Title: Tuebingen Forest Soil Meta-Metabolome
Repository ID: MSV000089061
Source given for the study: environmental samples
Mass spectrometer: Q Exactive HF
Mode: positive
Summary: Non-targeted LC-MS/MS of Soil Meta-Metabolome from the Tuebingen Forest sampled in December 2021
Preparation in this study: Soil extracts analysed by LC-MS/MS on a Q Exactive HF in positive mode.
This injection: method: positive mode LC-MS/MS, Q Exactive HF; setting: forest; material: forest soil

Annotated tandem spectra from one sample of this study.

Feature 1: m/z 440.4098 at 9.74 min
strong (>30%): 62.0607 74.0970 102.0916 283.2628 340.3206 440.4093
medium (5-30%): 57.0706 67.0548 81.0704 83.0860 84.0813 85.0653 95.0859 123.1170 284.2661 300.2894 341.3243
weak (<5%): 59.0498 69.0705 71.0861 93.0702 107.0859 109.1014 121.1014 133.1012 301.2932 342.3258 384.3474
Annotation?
Likely formula C27H53NO3 ([M+H]+, ion C27H54NO3+). Confidence 0.94.
Chance of each structure for C27H53NO3 [M+H]+: 0.20 CCCCCCCCCCCCCCCC(=O)OCCN1C(C)(C)CC(O)CC1(C)C (in silico); 0.80 other

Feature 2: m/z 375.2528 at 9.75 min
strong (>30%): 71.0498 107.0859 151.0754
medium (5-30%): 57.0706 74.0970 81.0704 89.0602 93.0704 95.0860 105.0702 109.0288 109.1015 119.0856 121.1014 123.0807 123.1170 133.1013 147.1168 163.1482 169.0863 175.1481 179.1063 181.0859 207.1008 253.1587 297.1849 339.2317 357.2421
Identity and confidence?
Likely formula C23H34O4 ([M+H]+, ion C23H35O4+). Confidence 0.92.

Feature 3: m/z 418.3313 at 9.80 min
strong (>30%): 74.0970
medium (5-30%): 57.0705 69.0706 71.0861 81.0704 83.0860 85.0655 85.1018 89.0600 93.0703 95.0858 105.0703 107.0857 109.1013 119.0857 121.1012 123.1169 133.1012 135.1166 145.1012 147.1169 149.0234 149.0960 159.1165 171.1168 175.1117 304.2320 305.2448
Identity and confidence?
Composition C26H44NO3+; not identified further. Confidence 1.00.

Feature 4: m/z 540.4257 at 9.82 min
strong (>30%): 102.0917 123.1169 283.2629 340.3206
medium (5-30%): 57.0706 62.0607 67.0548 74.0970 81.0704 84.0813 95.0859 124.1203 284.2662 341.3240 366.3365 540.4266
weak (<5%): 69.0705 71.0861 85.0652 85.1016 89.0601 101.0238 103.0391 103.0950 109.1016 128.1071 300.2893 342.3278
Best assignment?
Likely formula C31H57NO6 ([M+H]+, ion C31H58NO6+). Class: Fatty Acyls. Confidence 0.92.
Chance of each structure for C31H57NO6 [M+H]+: 0.23 CCCCCCCCCCCCCCCC(=O)OCCN1C(C)(C)CC(OC(=O)CCC(=O)O)CC1(C)C (in silico); 0.77 other

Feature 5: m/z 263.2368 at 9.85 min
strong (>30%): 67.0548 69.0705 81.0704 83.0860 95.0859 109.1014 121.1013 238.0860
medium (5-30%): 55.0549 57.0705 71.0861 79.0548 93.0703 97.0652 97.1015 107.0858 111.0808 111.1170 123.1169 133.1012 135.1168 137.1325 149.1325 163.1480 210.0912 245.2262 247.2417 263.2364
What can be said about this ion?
Composition C18H31O+; not identified further. Confidence 1.00.

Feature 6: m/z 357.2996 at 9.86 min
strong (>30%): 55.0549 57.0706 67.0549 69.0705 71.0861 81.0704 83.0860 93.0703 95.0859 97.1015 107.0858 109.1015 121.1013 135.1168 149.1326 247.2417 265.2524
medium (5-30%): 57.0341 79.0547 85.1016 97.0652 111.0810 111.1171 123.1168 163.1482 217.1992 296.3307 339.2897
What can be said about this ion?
[M+H]+ of MG 18:1, C21H40O4. Confidence 0.98.

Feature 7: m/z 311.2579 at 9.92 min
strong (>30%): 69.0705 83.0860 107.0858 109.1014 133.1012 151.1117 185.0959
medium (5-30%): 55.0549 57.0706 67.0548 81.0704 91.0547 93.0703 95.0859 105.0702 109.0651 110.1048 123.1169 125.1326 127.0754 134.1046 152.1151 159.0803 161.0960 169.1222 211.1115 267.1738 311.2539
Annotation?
Composition C19H35O3+; not identified further. Confidence 0.98.

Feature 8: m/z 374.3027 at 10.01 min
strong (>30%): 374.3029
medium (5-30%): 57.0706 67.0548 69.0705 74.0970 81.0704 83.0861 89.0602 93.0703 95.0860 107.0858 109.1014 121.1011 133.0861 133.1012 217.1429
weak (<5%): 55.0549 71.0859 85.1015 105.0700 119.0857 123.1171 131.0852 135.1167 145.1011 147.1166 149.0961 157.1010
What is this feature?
Composition C22H41NNaO2+; not identified further. Another ion of the same compound would help confirm this. Confidence 0.96.

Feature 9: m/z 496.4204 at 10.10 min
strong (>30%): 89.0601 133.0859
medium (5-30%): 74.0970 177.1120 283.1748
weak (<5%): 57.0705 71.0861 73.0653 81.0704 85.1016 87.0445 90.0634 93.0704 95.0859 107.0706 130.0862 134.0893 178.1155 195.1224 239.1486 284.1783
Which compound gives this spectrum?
Likely formula C26H54O7 ([M+NH4]+, ion C26H58NO7+). Confidence 0.93.
Chance of each structure for C26H54O7 [M+NH4]+: 0.30 3,6,9,12,15,18-Hexaoxadotriacontan-1-ol, CCCCCCCCCCCCCCOCCOCCOCCOCCOCCOCCO; 0.07 CCCCCCCCCCCCC(C)OCCOCCOCCOCCOCCOCCO (in silico); 0.63 other

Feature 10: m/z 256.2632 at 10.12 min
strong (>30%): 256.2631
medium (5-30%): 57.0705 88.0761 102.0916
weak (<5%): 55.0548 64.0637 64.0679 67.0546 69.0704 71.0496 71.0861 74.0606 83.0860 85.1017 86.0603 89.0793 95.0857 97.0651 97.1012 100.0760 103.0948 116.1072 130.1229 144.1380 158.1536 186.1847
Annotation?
C16H33NO, seen as [M+H]+. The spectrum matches Palmitamide, CCCCCCCCCCCCCCCC(N)=O (MSI level 2). Lipid shorthand: FA 16:0 amide. The spectrum does not place double bonds or branches.

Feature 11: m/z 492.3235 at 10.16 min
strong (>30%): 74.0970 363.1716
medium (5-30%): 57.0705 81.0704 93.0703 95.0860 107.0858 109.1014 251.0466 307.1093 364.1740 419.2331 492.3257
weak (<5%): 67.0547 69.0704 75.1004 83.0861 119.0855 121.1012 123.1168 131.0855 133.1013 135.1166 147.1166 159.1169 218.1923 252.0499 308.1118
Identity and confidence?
Composition C28H47NO4P+; not identified further. Another ion of the same compound would help confirm this. Confidence 0.93.

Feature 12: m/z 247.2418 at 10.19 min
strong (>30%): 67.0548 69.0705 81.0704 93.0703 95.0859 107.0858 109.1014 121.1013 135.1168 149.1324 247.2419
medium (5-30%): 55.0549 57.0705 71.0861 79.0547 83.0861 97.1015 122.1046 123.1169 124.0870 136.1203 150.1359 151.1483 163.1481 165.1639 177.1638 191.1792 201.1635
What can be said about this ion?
Composition C18H31+; not identified further. Confidence 1.00.

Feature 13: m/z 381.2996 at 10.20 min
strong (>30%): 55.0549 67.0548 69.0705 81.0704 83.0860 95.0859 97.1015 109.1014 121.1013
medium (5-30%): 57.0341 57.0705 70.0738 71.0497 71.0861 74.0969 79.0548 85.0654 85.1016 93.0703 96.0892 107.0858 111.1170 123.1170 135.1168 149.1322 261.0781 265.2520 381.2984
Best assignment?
Composition C23H41O4+; not identified further. Confidence 1.00.

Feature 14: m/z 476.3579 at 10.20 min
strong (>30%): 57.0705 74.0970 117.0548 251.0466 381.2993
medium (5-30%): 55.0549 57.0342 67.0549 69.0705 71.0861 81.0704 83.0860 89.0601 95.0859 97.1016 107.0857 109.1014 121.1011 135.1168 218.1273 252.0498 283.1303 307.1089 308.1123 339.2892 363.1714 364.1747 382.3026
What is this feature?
Composition C25H50NO7+; not identified further. Confidence 1.00.

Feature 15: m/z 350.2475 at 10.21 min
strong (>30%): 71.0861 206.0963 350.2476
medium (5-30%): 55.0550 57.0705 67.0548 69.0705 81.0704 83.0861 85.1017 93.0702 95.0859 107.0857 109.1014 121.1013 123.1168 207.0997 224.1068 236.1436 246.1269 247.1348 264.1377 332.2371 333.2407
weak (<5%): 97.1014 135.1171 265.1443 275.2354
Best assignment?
Composition C24H32NO+; not identified further. Confidence 0.99.

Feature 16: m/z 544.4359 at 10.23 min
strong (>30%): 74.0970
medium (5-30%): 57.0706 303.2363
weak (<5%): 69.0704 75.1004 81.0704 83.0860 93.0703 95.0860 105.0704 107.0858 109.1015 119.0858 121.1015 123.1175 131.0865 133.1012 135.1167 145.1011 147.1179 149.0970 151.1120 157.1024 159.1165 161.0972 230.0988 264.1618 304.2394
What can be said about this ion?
Composition C34H58NO4+; not identified further. Confidence 0.99.

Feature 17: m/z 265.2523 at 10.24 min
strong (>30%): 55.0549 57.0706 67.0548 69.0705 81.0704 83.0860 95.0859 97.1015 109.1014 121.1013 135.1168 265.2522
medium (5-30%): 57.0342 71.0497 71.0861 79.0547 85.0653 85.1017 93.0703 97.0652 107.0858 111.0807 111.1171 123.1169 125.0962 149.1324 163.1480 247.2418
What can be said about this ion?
Likely formula C18H34O2 ([M+H-H2O]+, ion C18H33O+). Class: Fatty Acyls. Confidence 0.93.

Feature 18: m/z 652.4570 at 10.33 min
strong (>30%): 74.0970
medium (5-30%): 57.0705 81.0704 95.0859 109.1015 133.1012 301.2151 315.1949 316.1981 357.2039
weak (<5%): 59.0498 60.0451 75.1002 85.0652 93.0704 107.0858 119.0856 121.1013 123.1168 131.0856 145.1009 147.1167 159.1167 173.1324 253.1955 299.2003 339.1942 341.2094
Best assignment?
Composition C40H62NO6+; not identified further. Confidence 0.99.

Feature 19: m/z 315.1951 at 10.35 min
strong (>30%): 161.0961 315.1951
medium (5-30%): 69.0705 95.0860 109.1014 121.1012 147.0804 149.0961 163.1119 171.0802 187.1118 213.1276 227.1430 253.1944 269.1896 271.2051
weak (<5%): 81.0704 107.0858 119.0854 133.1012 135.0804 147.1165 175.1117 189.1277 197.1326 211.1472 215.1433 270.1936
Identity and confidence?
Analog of 9-hydroxy-1,4a-dimethyl-7-propan-2-yl-2,3,4,9,10,10a-hexahydrophenanthrene-1-carboxylic acid (CC(C)c1ccc2c(c1)C(O)CC1C(C)(C(=O)O)CCCC21C); mass difference -2.0157, -H2. So [M+H]+ of C20H26O3. Treat the relationship as a lead only. Possibly an in-source product of 18.

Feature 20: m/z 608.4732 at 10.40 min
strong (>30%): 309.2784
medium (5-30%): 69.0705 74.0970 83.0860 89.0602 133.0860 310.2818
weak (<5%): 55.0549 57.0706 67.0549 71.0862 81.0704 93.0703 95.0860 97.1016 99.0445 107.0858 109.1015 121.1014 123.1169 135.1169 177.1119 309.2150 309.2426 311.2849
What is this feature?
Likely formula C32H62O9 ([M+NH4]+, ion C32H66NO9+). Confidence 0.98.
Chance of each structure for C32H62O9 [M+NH4]+: 0.17 CCCCCCCCC=CCCCCCCCC(=O)OCCOCCOCCOCCOCCOCCOCCO (in silico); 0.83 other

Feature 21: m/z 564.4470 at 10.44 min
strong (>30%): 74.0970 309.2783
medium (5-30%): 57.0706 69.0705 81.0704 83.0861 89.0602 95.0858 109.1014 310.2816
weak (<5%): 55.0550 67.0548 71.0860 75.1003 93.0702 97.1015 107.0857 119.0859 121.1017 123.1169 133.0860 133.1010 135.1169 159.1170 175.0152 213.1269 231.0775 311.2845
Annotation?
Composition C30H62NO8+; not identified further. Confidence 0.99.

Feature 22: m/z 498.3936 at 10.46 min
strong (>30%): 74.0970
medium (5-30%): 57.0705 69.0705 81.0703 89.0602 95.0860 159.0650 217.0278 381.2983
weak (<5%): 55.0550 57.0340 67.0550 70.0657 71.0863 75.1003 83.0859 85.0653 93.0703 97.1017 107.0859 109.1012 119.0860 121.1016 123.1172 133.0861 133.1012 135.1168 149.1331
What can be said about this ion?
Composition C32H52NO3+; not identified further. Confidence 0.99.
